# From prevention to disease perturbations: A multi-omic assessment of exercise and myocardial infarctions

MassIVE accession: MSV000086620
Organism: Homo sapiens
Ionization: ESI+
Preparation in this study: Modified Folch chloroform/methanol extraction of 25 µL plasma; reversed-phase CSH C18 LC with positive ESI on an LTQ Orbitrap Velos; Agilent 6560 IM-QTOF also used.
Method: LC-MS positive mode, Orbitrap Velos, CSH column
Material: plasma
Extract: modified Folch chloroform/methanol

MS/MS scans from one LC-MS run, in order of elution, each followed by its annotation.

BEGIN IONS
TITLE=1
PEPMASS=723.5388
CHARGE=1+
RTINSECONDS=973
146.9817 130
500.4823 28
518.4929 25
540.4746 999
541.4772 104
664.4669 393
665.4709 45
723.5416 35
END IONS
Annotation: [M+Na]+ of SM 34:2;O2, C39H77N2O6P. (p = 0.97).
Peaks: m/z 723.5416 precursor; m/z 664.4669 C36H68NNaO6P+ loss of C3H9N; m/z 540.4746 C34H63NNaO2+; m/z 146.9817 C2H5NaO4P+

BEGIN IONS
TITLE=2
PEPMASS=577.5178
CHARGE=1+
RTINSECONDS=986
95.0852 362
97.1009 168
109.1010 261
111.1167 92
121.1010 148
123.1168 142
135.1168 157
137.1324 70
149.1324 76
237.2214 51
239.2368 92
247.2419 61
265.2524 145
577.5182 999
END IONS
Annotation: Composition C37H69O4+; not identified further. Likely class: Glycerolipids. (p = 1.00).
Peaks: m/z 577.5182 precursor; m/z 265.2524 C18H33O+; m/z 247.2419 C18H31+; m/z 239.2368 C16H31O+; m/z 237.2214 C16H29O+; m/z 149.1324 C11H17+; m/z 137.1324 C10H17+; m/z 135.1168 C10H15+; m/z 123.1168 C9H15+; m/z 121.1010 C9H13+; m/z 111.1167 C8H15+; m/z 109.1010 C8H13+; m/z 97.1009 C7H13+; m/z 95.0852 C7H11+

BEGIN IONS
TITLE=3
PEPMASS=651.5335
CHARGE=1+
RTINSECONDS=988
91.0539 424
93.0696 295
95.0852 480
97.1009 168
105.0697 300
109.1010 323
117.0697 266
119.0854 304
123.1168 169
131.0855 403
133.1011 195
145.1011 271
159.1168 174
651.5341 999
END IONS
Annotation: C43H71O4+; most likely C43H72O5 as [M+H-H2O]+. No structure assigned. Likely class: Glycerolipids. (p = 0.95).
Peaks: m/z 651.5341 precursor; m/z 159.1168 C12H15+; m/z 145.1011 C11H13+; m/z 133.1011 C10H13+; m/z 131.0855 C10H11+; m/z 123.1168 C9H15+; m/z 119.0854 C9H11+; m/z 117.0697 C9H9+; m/z 109.1010 C8H13+; m/z 105.0697 C8H9+; m/z 97.1009 C7H13+; m/z 95.0852 C7H11+; m/z 93.0696 C7H9+; m/z 91.0539 C7H7+

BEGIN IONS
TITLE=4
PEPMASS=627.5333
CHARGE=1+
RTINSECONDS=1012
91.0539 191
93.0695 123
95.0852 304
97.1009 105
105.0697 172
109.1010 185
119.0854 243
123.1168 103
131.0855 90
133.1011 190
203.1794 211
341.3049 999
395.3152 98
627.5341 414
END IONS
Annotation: Composition C41H71O4+; not identified further. Likely class: Glycerolipids. (p = 0.96).
Peaks: m/z 627.5341 precursor; m/z 395.3152 C24H43O4+; m/z 341.3049 C21H41O3+; m/z 203.1794 C15H23+; m/z 133.1011 C10H13+; m/z 131.0855 C10H11+; m/z 123.1168 C9H15+; m/z 119.0854 C9H11+; m/z 109.1010 C8H13+; m/z 105.0697 C8H9+; m/z 97.1009 C7H13+; m/z 95.0852 C7H11+; m/z 93.0695 C7H9+; m/z 91.0539 C7H7+

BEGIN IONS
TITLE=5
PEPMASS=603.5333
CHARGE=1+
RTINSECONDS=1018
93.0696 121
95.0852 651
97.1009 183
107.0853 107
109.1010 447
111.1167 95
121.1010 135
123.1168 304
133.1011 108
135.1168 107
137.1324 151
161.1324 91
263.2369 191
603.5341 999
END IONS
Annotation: C39H71O4+; most likely C39H72O5 as [M+H-H2O]+. No structure assigned. (p = 0.92).
Peaks: m/z 603.5341 precursor; m/z 263.2369 C18H31O+; m/z 161.1324 C12H17+; m/z 137.1324 C10H17+; m/z 135.1168 C10H15+; m/z 133.1011 C10H13+; m/z 123.1168 C9H15+; m/z 121.1010 C9H13+; m/z 111.1167 C8H15+; m/z 109.1010 C8H13+; m/z 107.0853 C8H11+; m/z 97.1009 C7H13+; m/z 95.0852 C7H11+; m/z 93.0696 C7H9+

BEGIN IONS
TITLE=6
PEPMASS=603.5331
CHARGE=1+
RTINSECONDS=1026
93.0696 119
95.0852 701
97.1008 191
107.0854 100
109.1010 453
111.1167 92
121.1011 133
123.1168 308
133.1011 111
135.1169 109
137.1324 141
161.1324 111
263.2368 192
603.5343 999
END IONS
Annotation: C39H71O4+; most likely C39H72O5 as [M+H-H2O]+. No structure assigned. (p = 0.92).
Peaks: m/z 603.5343 precursor; m/z 263.2368 C18H31O+; m/z 161.1324 C12H17+; m/z 137.1324 C10H17+; m/z 135.1169 C10H15+; m/z 133.1011 C10H13+; m/z 123.1168 C9H15+; m/z 121.1011 C9H13+; m/z 111.1167 C8H15+; m/z 109.1010 C8H13+; m/z 107.0854 C8H11+; m/z 97.1008 C7H13+; m/z 95.0852 C7H11+; m/z 93.0696 C7H9+

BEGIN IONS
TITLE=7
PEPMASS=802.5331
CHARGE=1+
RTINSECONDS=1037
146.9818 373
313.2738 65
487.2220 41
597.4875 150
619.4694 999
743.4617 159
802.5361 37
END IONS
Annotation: C44H78NNaO8P+; most likely C44H78NO8P as [M+Na]+. No structure assigned. (p = 0.99).
Peaks: m/z 802.5361 precursor; m/z 743.4617 C41H69NaO8P+ loss of C3H9N; m/z 597.4875 C39H65O4+; m/z 487.2220 C25H37NaO6P+; m/z 313.2738 C19H37O3+; m/z 146.9818 C2H5NaO4P+

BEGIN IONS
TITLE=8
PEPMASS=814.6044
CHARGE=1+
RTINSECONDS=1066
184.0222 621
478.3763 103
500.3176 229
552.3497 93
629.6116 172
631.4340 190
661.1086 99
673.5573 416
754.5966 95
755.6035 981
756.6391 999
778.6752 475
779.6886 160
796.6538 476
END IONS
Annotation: Unknown.

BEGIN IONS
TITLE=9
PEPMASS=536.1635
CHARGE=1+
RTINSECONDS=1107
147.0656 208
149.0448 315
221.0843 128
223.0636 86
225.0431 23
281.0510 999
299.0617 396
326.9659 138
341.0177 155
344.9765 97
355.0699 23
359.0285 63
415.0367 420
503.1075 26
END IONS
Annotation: Unassigned.

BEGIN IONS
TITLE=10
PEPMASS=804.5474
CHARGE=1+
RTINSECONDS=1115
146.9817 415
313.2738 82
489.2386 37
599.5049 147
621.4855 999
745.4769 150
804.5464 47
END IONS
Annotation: C44H80NNaO8P+; most likely C44H80NO8P as [M+Na]+. No structure assigned. (p = 0.95).
Peaks: m/z 804.5464 precursor; m/z 745.4769 C41H71NaO8P+ loss of C3H9N; m/z 313.2738 C19H37O3+; m/z 146.9817 C2H5NaO4P+

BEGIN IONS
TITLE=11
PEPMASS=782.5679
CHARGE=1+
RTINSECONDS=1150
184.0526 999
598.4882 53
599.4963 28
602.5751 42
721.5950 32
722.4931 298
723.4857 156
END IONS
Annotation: Composition C44H81NO8P+; not identified further. (p = 0.91)

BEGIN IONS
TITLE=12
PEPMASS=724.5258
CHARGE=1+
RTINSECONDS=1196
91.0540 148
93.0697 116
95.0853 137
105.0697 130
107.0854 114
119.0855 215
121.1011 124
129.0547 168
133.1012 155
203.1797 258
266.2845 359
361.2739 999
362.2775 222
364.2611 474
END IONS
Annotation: Composition C41H75NO7P+; not identified further. (p = 1.00).
Peaks: m/z 364.2611 C18H39NO4P+; m/z 361.2739 C23H37O3+; m/z 266.2845 C18H36N+; m/z 203.1797 C15H23+; m/z 133.1012 C10H13+; m/z 129.0547 C6H9O3+; m/z 121.1011 C9H13+; m/z 119.0855 C9H11+; m/z 107.0854 C8H11+; m/z 105.0697 C8H9+; m/z 95.0853 C7H11+; m/z 93.0697 C7H9+; m/z 91.0540 C7H7+

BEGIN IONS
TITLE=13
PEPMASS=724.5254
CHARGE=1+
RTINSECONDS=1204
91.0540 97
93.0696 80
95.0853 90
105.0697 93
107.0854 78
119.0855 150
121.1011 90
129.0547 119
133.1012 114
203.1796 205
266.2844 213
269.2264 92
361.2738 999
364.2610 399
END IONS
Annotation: Composition C41H75NO7P+; not identified further. (p = 1.00).
Peaks: m/z 364.2610 C18H39NO4P+; m/z 361.2738 C23H37O3+; m/z 269.2264 C20H29+; m/z 266.2844 C18H36N+; m/z 203.1796 C15H23+; m/z 133.1012 C10H13+; m/z 129.0547 C6H9O3+; m/z 121.1011 C9H13+; m/z 119.0855 C9H11+; m/z 107.0854 C8H11+; m/z 105.0697 C8H9+; m/z 95.0853 C7H11+; m/z 93.0696 C7H9+; m/z 91.0540 C7H7+

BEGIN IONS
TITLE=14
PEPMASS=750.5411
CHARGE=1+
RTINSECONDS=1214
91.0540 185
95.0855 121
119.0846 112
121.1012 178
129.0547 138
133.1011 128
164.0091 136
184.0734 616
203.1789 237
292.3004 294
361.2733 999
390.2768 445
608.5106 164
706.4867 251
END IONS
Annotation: Composition C43H77NO7P+; not identified further. (p = 1.00).
Peaks: m/z 390.2768 C20H41NO4P+; m/z 361.2733 C23H37O3+; m/z 292.3004 C20H38N+; m/z 203.1789 C15H23+; m/z 184.0734 C5H15NO4P+; m/z 133.1011 C10H13+; m/z 129.0547 C6H9O3+; m/z 121.1012 C9H13+; m/z 119.0846 C9H11+; m/z 95.0855 C7H11+; m/z 91.0540 C7H7+

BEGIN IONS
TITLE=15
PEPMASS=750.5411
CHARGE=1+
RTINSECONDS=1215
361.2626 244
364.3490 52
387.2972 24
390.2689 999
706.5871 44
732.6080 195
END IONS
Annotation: Composition C43H77NO7P+; not identified further. (p = 0.93)

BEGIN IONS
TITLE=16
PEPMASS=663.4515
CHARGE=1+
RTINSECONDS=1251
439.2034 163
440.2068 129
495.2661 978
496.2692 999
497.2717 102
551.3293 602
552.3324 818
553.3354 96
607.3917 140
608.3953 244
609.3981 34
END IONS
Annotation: Putatively Tris(2,4-di-tert-butylphenyl)phosphate (C42H63O4P, [M+H]+): CC(C)(C)c1ccc(OP(=O)(Oc2ccc(C(C)(C)C)cc2C(C)(C)C)Oc2ccc(C(C)(C)C)cc2C(C)(C)C)c(C(C)(C)C)c1 Isomers are not excluded.
Peaks: m/z 607.3917 C38H56O4P+ loss of C4H8; m/z 551.3293 C34H48O4P+; m/z 495.2661 C30H40O4P+; m/z 439.2034 C26H32O4P+

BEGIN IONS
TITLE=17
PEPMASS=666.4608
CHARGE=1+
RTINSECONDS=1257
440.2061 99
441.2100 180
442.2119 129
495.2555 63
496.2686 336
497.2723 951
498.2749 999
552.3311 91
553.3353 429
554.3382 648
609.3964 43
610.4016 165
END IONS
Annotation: Unassigned.

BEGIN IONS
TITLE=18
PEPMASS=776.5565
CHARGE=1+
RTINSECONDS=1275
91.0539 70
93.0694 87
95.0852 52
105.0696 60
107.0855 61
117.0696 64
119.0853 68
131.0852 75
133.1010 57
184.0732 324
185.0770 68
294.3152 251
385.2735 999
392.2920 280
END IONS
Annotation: Composition C45H79NO7P+; not identified further. (p = 1.00).
Peaks: m/z 392.2920 C20H43NO4P+; m/z 385.2735 C25H37O3+; m/z 294.3152 C20H40N+; m/z 184.0732 C5H15NO4P+; m/z 133.1010 C10H13+; m/z 131.0852 C10H11+; m/z 119.0853 C9H11+; m/z 117.0696 C9H9+; m/z 107.0855 C8H11+; m/z 105.0696 C8H9+; m/z 95.0852 C7H11+; m/z 93.0694 C7H9+; m/z 91.0539 C7H7+

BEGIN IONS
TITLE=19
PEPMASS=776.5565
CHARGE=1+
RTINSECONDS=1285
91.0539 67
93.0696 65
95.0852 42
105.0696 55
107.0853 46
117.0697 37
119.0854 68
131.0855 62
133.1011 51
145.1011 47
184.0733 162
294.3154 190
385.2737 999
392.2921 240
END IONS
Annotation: Composition C45H79NO7P+; not identified further. Likely class: Glycerophospholipids. (p = 1.00).
Peaks: m/z 392.2921 C20H43NO4P+; m/z 385.2737 C25H37O3+; m/z 294.3154 C20H40N+; m/z 184.0733 C5H15NO4P+; m/z 145.1011 C11H13+; m/z 133.1011 C10H13+; m/z 131.0855 C10H11+; m/z 119.0854 C9H11+; m/z 107.0853 C8H11+; m/z 105.0696 C8H9+; m/z 95.0852 C7H11+; m/z 93.0696 C7H9+; m/z 91.0539 C7H7+

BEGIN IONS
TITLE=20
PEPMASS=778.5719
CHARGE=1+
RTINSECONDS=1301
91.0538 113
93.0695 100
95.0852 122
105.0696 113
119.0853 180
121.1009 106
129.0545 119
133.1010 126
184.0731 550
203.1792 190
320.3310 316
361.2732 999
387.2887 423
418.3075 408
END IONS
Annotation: Composition C45H81NO7P+; not identified further. (p = 1.00).
Peaks: m/z 418.3075 C22H45NO4P+; m/z 387.2887 C25H39O3+; m/z 361.2732 C23H37O3+; m/z 320.3310 C22H42N+; m/z 203.1792 C15H23+; m/z 184.0731 C5H15NO4P+; m/z 133.1010 C10H13+; m/z 129.0545 C6H9O3+; m/z 121.1009 C9H13+; m/z 119.0853 C9H11+; m/z 105.0696 C8H9+; m/z 95.0852 C7H11+; m/z 93.0695 C7H9+; m/z 91.0538 C7H7+

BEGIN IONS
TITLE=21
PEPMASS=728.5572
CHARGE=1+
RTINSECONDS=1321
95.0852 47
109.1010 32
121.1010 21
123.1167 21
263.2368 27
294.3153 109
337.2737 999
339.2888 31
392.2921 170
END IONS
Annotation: Composition C41H79NO7P+; not identified further. Likely class: Glycerophospholipids. (p = 1.00).
Peaks: m/z 392.2921 C20H43NO4P+; m/z 337.2737 C21H37O3+; m/z 294.3153 C20H40N+; m/z 95.0852 C7H11+

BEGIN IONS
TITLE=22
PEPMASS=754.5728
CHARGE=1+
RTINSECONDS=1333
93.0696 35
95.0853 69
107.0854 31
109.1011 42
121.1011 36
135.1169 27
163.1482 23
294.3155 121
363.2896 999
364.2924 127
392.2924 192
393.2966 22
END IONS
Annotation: Composition C43H81NO7P+; not identified further. (p = 1.00).
Peaks: m/z 392.2924 C20H43NO4P+; m/z 363.2896 C23H39O3+; m/z 294.3155 C20H40N+; m/z 109.1011 C8H13+; m/z 95.0853 C7H11+

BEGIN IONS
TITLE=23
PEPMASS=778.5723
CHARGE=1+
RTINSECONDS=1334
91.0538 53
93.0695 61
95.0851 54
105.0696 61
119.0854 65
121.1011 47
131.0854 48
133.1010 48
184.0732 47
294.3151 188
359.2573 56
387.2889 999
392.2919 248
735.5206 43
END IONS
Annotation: Composition C45H81NO7P+; not identified further. Likely class: Glycerophospholipids. (p = 1.00).
Peaks: m/z 392.2919 C20H43NO4P+; m/z 387.2889 C25H39O3+; m/z 359.2573 C23H35O3+; m/z 294.3151 C20H40N+; m/z 184.0732 C5H15NO4P+; m/z 133.1010 C10H13+; m/z 131.0854 C10H11+; m/z 121.1011 C9H13+; m/z 119.0854 C9H11+; m/z 105.0696 C8H9+; m/z 95.0851 C7H11+; m/z 93.0695 C7H9+; m/z 91.0538 C7H7+

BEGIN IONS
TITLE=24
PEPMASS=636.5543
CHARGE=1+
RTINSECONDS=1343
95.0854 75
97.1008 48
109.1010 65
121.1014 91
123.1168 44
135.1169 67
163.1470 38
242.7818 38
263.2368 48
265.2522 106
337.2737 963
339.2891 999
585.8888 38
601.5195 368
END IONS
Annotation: Head-group and chain ions give diacylglycerol: DG 18:1_18:2, C39H70O5, [M+NH4]+. Chain lengths come from the fragments; sn-positions and double-bond positions are open.
Peaks: m/z 601.5195 C39H69O4+ loss of H2O + NH3; m/z 339.2891 C21H39O3+; m/z 337.2737 C21H37O3+; m/z 265.2522 C18H33O+; m/z 263.2368 C18H31O+; m/z 135.1169 C10H15+; m/z 123.1168 C9H15+; m/z 121.1014 C9H13+; m/z 109.1010 C8H13+; m/z 97.1008 C7H13+; m/z 95.0854 C7H11+

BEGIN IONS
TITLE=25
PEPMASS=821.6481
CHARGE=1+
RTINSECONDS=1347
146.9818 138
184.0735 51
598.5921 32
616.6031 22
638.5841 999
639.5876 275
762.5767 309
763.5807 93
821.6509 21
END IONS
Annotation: C46H91N2NaO6P+; most likely C46H91N2O6P as [M+Na]+. No structure assigned. Likely class: Sphingolipids. (p = 0.99).
Peaks: m/z 821.6509 precursor; m/z 762.5767 C43H82NNaO6P+ loss of C3H9N; m/z 146.9818 C2H5NaO4P+

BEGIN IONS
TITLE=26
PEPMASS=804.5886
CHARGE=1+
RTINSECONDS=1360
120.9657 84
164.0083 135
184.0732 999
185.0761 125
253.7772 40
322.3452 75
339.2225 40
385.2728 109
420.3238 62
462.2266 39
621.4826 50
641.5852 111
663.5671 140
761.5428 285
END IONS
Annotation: Composition C47H83NO7P+; not identified further. Likely class: Glycerophospholipids. (p = 0.98).
Peaks: m/z 641.5852 C43H77O3+; m/z 621.4826 C34H70O7P+; m/z 420.3238 C22H47NO4P+; m/z 385.2728 C25H37O3+; m/z 184.0732 C5H15NO4P+

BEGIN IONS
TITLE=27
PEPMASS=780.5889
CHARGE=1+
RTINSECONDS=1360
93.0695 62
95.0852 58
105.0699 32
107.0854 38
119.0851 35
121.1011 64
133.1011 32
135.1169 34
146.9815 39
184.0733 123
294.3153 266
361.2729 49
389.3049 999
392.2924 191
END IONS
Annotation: Composition C45H83NO7P+; not identified further. (p = 1.00).
Peaks: m/z 392.2924 C20H43NO4P+; m/z 389.3049 C25H41O3+; m/z 361.2729 C23H37O3+; m/z 294.3153 C20H40N+; m/z 184.0733 C5H15NO4P+; m/z 121.1011 C9H13+; m/z 95.0852 C7H11+; m/z 93.0695 C7H9+

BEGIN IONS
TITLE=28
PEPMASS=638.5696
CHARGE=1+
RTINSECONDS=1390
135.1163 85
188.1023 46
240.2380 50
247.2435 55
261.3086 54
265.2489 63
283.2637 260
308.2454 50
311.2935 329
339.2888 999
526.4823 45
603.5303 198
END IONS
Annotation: diacylglycerol; DG 18:1_18:1; C39H72O5; [M+NH4]+. Chain lengths come from the fragments; sn-positions and double-bond positions are open.
Peaks: m/z 526.4823 C32H64NO4+; m/z 339.2888 C21H39O3+; m/z 311.2935 C20H39O2+; m/z 283.2637 C18H35O2+; m/z 135.1163 C10H15+

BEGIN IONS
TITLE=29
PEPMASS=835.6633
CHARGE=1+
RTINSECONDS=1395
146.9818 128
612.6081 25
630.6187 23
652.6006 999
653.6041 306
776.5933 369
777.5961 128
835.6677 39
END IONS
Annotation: C47H93N2NaO6P+; most likely C47H93N2O6P as [M+Na]+. No structure assigned. (p = 0.95).
Peaks: m/z 835.6677 precursor; m/z 776.5933 C44H84NNaO6P+ loss of C3H9N; m/z 146.9818 C2H5NaO4P+

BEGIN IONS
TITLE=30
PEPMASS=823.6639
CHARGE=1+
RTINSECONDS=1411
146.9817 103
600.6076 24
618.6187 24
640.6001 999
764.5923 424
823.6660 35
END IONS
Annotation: C46H93N2NaO6P+; most likely C46H93N2O6P as [M+Na]+. No structure assigned. (p = 0.92).
Peaks: m/z 823.6660 precursor; m/z 764.5923 C43H84NNaO6P+ loss of C3H9N; m/z 146.9817 C2H5NaO4P+
